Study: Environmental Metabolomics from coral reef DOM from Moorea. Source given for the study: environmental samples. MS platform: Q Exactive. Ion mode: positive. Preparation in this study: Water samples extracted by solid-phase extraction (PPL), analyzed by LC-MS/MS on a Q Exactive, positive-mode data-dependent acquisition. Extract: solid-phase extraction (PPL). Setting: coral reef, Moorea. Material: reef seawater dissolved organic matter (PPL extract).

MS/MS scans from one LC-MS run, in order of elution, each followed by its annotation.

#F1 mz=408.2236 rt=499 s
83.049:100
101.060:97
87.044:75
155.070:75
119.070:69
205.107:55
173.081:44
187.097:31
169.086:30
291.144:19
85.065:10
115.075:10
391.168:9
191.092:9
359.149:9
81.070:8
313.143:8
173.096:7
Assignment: C18H34NO9+; most likely C18H30O9 as [M+NH4]+. No structure assigned. Class: Carboxylic acids and derivatives. (p = 0.96).
Peak assignments: 291.144 = C13H23O7+; 205.107 = C9H17O5+; 191.092 = C8H15O5+; 187.097 = C9H15O4+; 173.096 = C12H13O+; 173.081 = C8H13O4+; 169.086 = C9H13O3+; 155.070 = C8H11O3+; 119.070 = C5H11O3+; 115.075 = C6H11O2+; 101.060 = C5H9O2+; 87.044 = C4H7O2+; 85.065 = C5H9O+; 83.049 = C5H7O+; 81.070 = C6H9+

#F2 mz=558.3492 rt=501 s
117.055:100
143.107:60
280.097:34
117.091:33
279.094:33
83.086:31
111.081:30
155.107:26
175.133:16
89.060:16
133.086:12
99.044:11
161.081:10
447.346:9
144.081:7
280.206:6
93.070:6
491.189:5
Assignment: C25H52NO12+; most likely C25H48O12 as [M+NH4]+. No structure assigned. Class: Carboxylic acids and derivatives. (p = 0.95).
Peak assignments: 280.206 = C20H26N+; 175.133 = C9H19O3+; 161.081 = C7H13O4+; 155.107 = C9H15O2+; 143.107 = C8H15O2+; 133.086 = C6H13O3+; 117.091 = C6H13O2+; 117.055 = C5H9O3+; 111.081 = C7H11O+; 99.044 = C5H7O2+; 93.070 = C7H9+; 89.060 = C4H9O2+; 83.086 = C6H11+

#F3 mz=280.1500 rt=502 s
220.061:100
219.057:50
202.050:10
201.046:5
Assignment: No annotation.

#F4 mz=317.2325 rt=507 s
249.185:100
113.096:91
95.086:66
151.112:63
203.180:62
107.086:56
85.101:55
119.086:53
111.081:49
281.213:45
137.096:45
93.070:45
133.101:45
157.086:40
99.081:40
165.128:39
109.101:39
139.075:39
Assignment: C17H33O5+; most likely C17H32O5 as [M+H]+. No structure assigned. (p = 0.97).
Peak assignments: 249.185 = C16H25O2+; 203.180 = C15H23+; 165.128 = C11H17O+; 157.086 = C8H13O3+; 151.112 = C10H15O+; 139.075 = C8H11O2+; 137.096 = C9H13O+; 133.101 = C10H13+; 119.086 = C9H11+; 113.096 = C7H13O+; 111.081 = C7H11O+; 109.101 = C8H13+; 107.086 = C8H11+; 99.081 = C6H11O+; 95.086 = C7H11+; 93.070 = C7H9+; 85.101 = C6H13+

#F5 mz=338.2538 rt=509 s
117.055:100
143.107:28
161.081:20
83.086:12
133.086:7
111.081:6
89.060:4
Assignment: C16H36NO6+; most likely C16H32O6 as [M+NH4]+. No structure assigned. (p = 0.85).
Peak assignments: 161.081 = C7H13O4+; 143.107 = C8H15O2+; 133.086 = C6H13O3+; 117.055 = C5H9O3+; 111.081 = C7H11O+; 89.060 = C4H9O2+; 83.086 = C6H11+

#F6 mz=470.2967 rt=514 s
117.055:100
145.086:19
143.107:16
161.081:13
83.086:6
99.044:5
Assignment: C21H44NO10+; most likely C21H40O10 as [M+NH4]+. No structure assigned. Class: Carboxylic acids and derivatives. (p = 0.98).
Peak assignments: 161.081 = C7H13O4+; 145.086 = C7H13O3+; 143.107 = C8H15O2+; 117.055 = C5H9O3+; 99.044 = C5H7O2+; 83.086 = C6H11+

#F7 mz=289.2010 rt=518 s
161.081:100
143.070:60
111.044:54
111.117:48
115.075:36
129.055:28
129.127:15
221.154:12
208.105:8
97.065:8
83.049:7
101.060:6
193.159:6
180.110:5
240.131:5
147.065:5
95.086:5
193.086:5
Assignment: C15H29O5+; most likely C15H28O5 as [M+H]+. No structure assigned. (p = 0.97).
Peak assignments: 221.154 = C14H21O2+; 193.159 = C13H21O+; 161.081 = C7H13O4+; 147.065 = C6H11O4+; 143.070 = C7H11O3+; 129.127 = C8H17O+; 129.055 = C6H9O3+; 115.075 = C6H11O2+; 111.117 = C8H15+; 111.044 = C6H7O2+; 101.060 = C5H9O2+; 97.065 = C6H9O+; 95.086 = C7H11+; 83.049 = C5H7O+
Ranked candidates for C15H28O5 [M+H]+: 0.09 O=C(O)CCCCCC(=O)OCCCCCCCCO (in silico); 0.06 COC(=O)CCCCC(=O)OCCCCCCCCO (in silico); 0.85 none of these

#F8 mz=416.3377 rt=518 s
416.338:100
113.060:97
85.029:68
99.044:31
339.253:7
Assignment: [M+H]+ of CAR 16:0;O, C23H45NO5 (rule-based lipid annotation).
Peak assignments: 416.338 = C23H46NO5+ (precursor); 339.253 = C20H35O4+; 113.060 = C6H9O2+; 99.044 = C5H7O2+; 85.029 = C4H5O2+

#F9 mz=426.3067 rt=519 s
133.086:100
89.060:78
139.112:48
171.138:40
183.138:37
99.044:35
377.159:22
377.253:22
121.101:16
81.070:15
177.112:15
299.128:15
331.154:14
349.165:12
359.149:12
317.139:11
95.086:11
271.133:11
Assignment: C20H44NO8+; most likely C20H40O8 as [M+NH4]+. No structure assigned. (p = 0.97).
Peak assignments: 377.253 = C19H37O7+; 183.138 = C11H19O2+; 177.112 = C8H17O4+; 171.138 = C10H19O2+; 139.112 = C9H15O+; 133.086 = C6H13O3+; 121.101 = C9H13+; 99.044 = C5H7O2+; 95.086 = C7H11+; 89.060 = C4H9O2+; 81.070 = C6H9+

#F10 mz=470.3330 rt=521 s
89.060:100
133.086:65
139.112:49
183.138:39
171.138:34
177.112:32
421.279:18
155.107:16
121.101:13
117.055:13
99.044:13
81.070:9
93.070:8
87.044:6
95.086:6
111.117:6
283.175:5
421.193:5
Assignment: C22H48NO9+; most likely C22H44O9 as [M+NH4]+. No structure assigned. Class: Fatty Acyls. (p = 0.96).
Peak assignments: 421.279 = C21H41O8+; 283.175 = C12H27O7+; 183.138 = C11H19O2+; 177.112 = C8H17O4+; 171.138 = C10H19O2+; 155.107 = C9H15O2+; 139.112 = C9H15O+; 133.086 = C6H13O3+; 121.101 = C9H13+; 117.055 = C5H9O3+; 111.117 = C8H15+; 99.044 = C5H7O2+; 95.086 = C7H11+; 93.070 = C7H9+; 89.060 = C4H9O2+; 87.044 = C4H7O2+; 81.070 = C6H9+

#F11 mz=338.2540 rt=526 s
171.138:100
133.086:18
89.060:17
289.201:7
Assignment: C16H36NO6+; most likely C16H32O6 as [M+NH4]+. No structure assigned. Class: Fatty Acyls. (p = 0.97).
Peak assignments: 289.201 = C15H29O5+; 171.138 = C10H19O2+; 133.086 = C6H13O3+; 89.060 = C4H9O2+

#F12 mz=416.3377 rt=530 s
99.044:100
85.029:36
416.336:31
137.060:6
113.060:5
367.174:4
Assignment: Ion formula C23H46NO5+; adduct and structure open. (p = 0.91).
Peak assignments: 416.336 = C23H46NO5+ (precursor); 137.060 = C8H9O2+; 113.060 = C6H9O2+; 99.044 = C5H7O2+; 85.029 = C4H5O2+

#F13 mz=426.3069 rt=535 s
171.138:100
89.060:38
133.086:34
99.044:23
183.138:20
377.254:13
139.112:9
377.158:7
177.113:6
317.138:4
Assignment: C20H44NO8+; most likely C20H40O8 as [M+NH4]+. No structure assigned. (p = 0.99).
Peak assignments: 377.254 = C19H37O7+; 183.138 = C11H19O2+; 177.113 = C8H17O4+; 171.138 = C10H19O2+; 139.112 = C9H15O+; 133.086 = C6H13O3+; 99.044 = C5H7O2+; 89.060 = C4H9O2+

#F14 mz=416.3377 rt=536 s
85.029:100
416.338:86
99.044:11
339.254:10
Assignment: acylcarnitine; CAR 16:0;O; C23H45NO5; [M+H]+.
Peak assignments: 416.338 = C23H46NO5+ (precursor); 339.254 = C20H35O4+; 99.044 = C5H7O2+; 85.029 = C4H5O2+

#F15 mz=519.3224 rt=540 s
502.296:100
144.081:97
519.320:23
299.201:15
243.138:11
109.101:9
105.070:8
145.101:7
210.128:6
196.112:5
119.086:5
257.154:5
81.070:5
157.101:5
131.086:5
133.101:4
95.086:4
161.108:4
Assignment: Ion formula probably C32H43N2O4+. (p = 0.84).
Peak assignments: 519.320 = C32H43N2O4+ (precursor); 502.296 = C32H40NO4+; 299.201 = C20H27O2+; 257.154 = C17H21O2+; 243.138 = C16H19O2+; 210.128 = C15H16N+; 196.112 = C14H14N+; 161.108 = C10H13N2+; 157.101 = C12H13+; 145.101 = C11H13+; 144.081 = C10H10N+; 133.101 = C10H13+; 131.086 = C10H11+; 119.086 = C9H11+; 109.101 = C8H13+; 105.070 = C8H9+; 95.086 = C7H11+; 81.070 = C6H9+

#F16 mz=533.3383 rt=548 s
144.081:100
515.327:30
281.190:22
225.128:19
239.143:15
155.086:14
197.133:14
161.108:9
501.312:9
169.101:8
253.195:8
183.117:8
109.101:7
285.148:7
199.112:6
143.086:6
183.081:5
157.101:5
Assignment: C33H45N2O4+; most likely C33H44N2O4 as [M+H]+. No structure assigned. (p = 0.85).
Peak assignments: 515.327 = C33H43N2O3+; 501.312 = C32H41N2O3+; 285.148 = C18H21O3+; 281.190 = C20H25O+; 253.195 = C19H25+; 239.143 = C17H19O+; 225.128 = C16H17O+; 199.112 = C14H15O+; 197.133 = C15H17+; 183.117 = C14H15+; 183.081 = C13H11O+; 169.101 = C13H13+; 161.108 = C10H13N2+; 157.101 = C12H13+; 155.086 = C12H11+; 144.081 = C10H10N+; 143.086 = C11H11+; 109.101 = C8H13+

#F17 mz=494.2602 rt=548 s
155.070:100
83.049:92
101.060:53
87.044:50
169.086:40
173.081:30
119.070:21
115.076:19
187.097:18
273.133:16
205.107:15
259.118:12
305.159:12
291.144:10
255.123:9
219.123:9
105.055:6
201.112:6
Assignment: C22H40NO11+; most likely C22H36O11 as [M+NH4]+. No structure assigned. Class: Carboxylic acids and derivatives. (p = 1.00).
Peak assignments: 305.159 = C14H25O7+; 291.144 = C13H23O7+; 273.133 = C13H21O6+; 259.118 = C12H19O6+; 255.123 = C13H19O5+; 219.123 = C10H19O5+; 205.107 = C9H17O5+; 201.112 = C10H17O4+; 187.097 = C9H15O4+; 173.081 = C8H13O4+; 169.086 = C9H13O3+; 155.070 = C8H11O3+; 119.070 = C5H11O3+; 115.076 = C6H11O2+; 105.055 = C4H9O3+; 101.060 = C5H9O2+; 87.044 = C4H7O2+; 83.049 = C5H7O+

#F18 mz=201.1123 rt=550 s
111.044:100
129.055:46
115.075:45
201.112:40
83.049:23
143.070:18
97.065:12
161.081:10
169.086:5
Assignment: Ion formula C10H17O4+; adduct and structure open. (p = 1.00).
Peak assignments: 201.112 = C10H17O4+ (precursor); 169.086 = C9H13O3+; 161.081 = C7H13O4+; 143.070 = C7H11O3+; 129.055 = C6H9O3+; 115.075 = C6H11O2+; 111.044 = C6H7O2+; 97.065 = C6H9O+; 83.049 = C5H7O+

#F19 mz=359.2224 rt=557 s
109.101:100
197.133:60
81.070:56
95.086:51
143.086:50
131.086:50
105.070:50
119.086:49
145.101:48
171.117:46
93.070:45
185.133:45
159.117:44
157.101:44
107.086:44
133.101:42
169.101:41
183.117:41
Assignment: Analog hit: Iloprost | CC#CCC(C)C(O)C=CC1C(O)CC2CC(=CCCCC(=O)O)CC21 | [M+H-H2O]+ | delta +15.9949 | +O. Ion formula C22H31O4+. The link is tentative.
Peak assignments: 197.133 = C15H17+; 185.133 = C14H17+; 183.117 = C14H15+; 171.117 = C13H15+; 169.101 = C13H13+; 159.117 = C12H15+; 157.101 = C12H13+; 145.101 = C11H13+; 143.086 = C11H11+; 133.101 = C10H13+; 131.086 = C10H11+; 119.086 = C9H11+; 109.101 = C8H13+; 107.086 = C8H11+; 105.070 = C8H9+; 95.086 = C7H11+; 93.070 = C7H9+; 81.070 = C6H9+

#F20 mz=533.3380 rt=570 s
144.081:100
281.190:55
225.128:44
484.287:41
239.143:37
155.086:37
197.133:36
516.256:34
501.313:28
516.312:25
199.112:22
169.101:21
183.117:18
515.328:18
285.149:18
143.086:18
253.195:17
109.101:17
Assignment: C33H45N2O4+; most likely C33H44N2O4 as [M+H]+. No structure assigned. (p = 0.86).
Peak assignments: 516.312 = C33H42NO4+; 515.328 = C33H43N2O3+; 501.313 = C32H41N2O3+; 484.287 = C32H38NO3+; 285.149 = C18H21O3+; 281.190 = C20H25O+; 253.195 = C19H25+; 239.143 = C17H19O+; 225.128 = C16H17O+; 199.112 = C14H15O+; 197.133 = C15H17+; 183.117 = C14H15+; 169.101 = C13H13+; 155.086 = C12H11+; 144.081 = C10H10N+; 143.086 = C11H11+; 109.101 = C8H13+

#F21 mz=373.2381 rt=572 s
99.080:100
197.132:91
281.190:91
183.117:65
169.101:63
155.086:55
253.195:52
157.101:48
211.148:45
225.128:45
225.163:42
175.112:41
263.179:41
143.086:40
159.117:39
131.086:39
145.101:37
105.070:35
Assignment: Ion formula C23H33O4+; adduct and structure open. (p = 0.96).
Peak assignments: 281.190 = C20H25O+; 263.179 = C20H23+; 253.195 = C19H25+; 225.163 = C17H21+; 225.128 = C16H17O+; 211.148 = C16H19+; 197.132 = C15H17+; 183.117 = C14H15+; 175.112 = C12H15O+; 169.101 = C13H13+; 159.117 = C12H15+; 157.101 = C12H13+; 155.086 = C12H11+; 145.101 = C11H13+; 143.086 = C11H11+; 131.086 = C10H11+; 105.070 = C8H9+; 99.080 = C6H11O+

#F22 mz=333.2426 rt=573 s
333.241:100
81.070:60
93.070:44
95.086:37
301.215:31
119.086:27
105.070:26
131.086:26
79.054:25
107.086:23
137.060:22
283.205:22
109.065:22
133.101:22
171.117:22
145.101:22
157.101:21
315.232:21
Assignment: No confident match or formula.

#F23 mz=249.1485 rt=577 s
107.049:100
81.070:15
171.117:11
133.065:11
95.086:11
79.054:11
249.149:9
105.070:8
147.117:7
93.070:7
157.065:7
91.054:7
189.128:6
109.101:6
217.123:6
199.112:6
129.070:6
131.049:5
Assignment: Ion formula C15H21O3+; adduct and structure open. (p = 0.99).
Peak assignments: 249.149 = C15H21O3+ (precursor); 217.123 = C14H17O2+; 199.112 = C14H15O+; 189.128 = C13H17O+; 171.117 = C13H15+; 147.117 = C11H15+; 133.065 = C9H9O+; 131.049 = C9H7O+; 129.070 = C10H9+; 109.101 = C8H13+; 107.049 = C7H7O+; 105.070 = C8H9+; 95.086 = C7H11+; 93.070 = C7H9+; 91.054 = C7H7+; 81.070 = C6H9+; 79.054 = C6H7+

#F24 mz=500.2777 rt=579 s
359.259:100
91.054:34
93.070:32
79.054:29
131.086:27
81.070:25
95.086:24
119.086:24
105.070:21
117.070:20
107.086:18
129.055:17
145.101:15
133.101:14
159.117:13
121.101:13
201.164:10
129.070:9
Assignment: lysophosphatidylethanolamine; LPE 20:5; C25H42NO7P; [M+H]+.
Peak assignments: 359.259 = C23H35O3+; 201.164 = C15H21+; 159.117 = C12H15+; 145.101 = C11H13+; 133.101 = C10H13+; 131.086 = C10H11+; 129.070 = C10H9+; 129.055 = C6H9O3+; 121.101 = C9H13+; 119.086 = C9H11+; 117.070 = C9H9+; 107.086 = C8H11+; 105.070 = C8H9+; 95.086 = C7H11+; 93.070 = C7H9+; 91.054 = C7H7+; 81.070 = C6H9+; 79.054 = C6H7+

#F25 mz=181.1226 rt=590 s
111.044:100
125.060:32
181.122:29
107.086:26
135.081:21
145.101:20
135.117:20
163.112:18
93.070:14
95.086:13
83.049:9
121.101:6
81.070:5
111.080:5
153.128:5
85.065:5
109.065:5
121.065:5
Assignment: Ion formula C11H17O2+; adduct and structure open. (p = 1.00).
Peak assignments: 181.122 = C11H17O2+ (precursor); 163.112 = C11H15O+; 153.128 = C10H17O+; 145.101 = C11H13+; 135.117 = C10H15+; 135.081 = C9H11O+; 125.060 = C7H9O2+; 121.101 = C9H13+; 121.065 = C8H9O+; 111.080 = C7H11O+; 111.044 = C6H7O2+; 109.065 = C7H9O+; 107.086 = C8H11+; 95.086 = C7H11+; 93.070 = C7H9+; 85.065 = C5H9O+; 83.049 = C5H7O+; 81.070 = C6H9+

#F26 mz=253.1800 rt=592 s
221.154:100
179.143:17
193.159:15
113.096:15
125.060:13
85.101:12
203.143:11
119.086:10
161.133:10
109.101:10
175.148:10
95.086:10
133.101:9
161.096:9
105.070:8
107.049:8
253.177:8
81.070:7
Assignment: Ion formula C15H25O3+; adduct and structure open. (p = 1.00).
Peak assignments: 253.177 = C15H25O3+ (precursor); 221.154 = C14H21O2+; 203.143 = C14H19O+; 193.159 = C13H21O+; 179.143 = C12H19O+; 175.148 = C13H19+; 161.133 = C12H17+; 133.101 = C10H13+; 125.060 = C7H9O2+; 119.086 = C9H11+; 113.096 = C7H13O+; 109.101 = C8H13+; 107.049 = C7H7O+; 105.070 = C8H9+; 95.086 = C7H11+; 85.101 = C6H13+; 81.070 = C6H9+

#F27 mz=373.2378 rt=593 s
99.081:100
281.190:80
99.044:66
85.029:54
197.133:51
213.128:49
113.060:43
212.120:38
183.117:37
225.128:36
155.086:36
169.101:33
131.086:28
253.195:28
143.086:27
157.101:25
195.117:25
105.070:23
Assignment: Ion formula C23H33O4+; adduct and structure open. (p = 0.96).
Peak assignments: 281.190 = C20H25O+; 253.195 = C19H25+; 225.128 = C16H17O+; 213.128 = C15H17O+; 212.120 = C15H16O+•; 197.133 = C15H17+; 195.117 = C15H15+; 183.117 = C14H15+; 169.101 = C13H13+; 157.101 = C12H13+; 155.086 = C12H11+; 143.086 = C11H11+; 131.086 = C10H11+; 113.060 = C6H9O2+; 105.070 = C8H9+; 99.081 = C6H11O+; 99.044 = C5H7O2+; 85.029 = C4H5O2+

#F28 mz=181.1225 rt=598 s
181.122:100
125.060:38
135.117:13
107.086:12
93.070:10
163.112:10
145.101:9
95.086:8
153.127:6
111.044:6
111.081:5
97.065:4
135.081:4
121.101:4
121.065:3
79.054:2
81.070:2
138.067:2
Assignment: C11H17O2+; most likely C11H16O2 as [M+H]+. No structure assigned. (p = 0.95).
Peak assignments: 181.122 = C11H17O2+ (precursor); 163.112 = C11H15O+; 153.127 = C10H17O+; 145.101 = C11H13+; 135.117 = C10H15+; 135.081 = C9H11O+; 125.060 = C7H9O2+; 121.101 = C9H13+; 121.065 = C8H9O+; 111.081 = C7H11O+; 111.044 = C6H7O2+; 107.086 = C8H11+; 97.065 = C6H9O+; 95.086 = C7H11+; 93.070 = C7H9+; 81.070 = C6H9+; 79.054 = C6H7+

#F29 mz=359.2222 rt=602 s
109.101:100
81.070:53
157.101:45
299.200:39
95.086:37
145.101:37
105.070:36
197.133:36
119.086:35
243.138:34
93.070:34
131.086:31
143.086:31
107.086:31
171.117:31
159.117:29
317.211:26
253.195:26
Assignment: Ion formula C22H31O4+; adduct and structure open. (p = 1.00).
Peak assignments: 317.211 = C20H29O3+; 299.200 = C20H27O2+; 253.195 = C19H25+; 243.138 = C16H19O2+; 197.133 = C15H17+; 171.117 = C13H15+; 159.117 = C12H15+; 157.101 = C12H13+; 145.101 = C11H13+; 143.086 = C11H11+; 131.086 = C10H11+; 119.086 = C9H11+; 109.101 = C8H13+; 107.086 = C8H11+; 105.070 = C8H9+; 95.086 = C7H11+; 93.070 = C7H9+; 81.070 = C6H9+
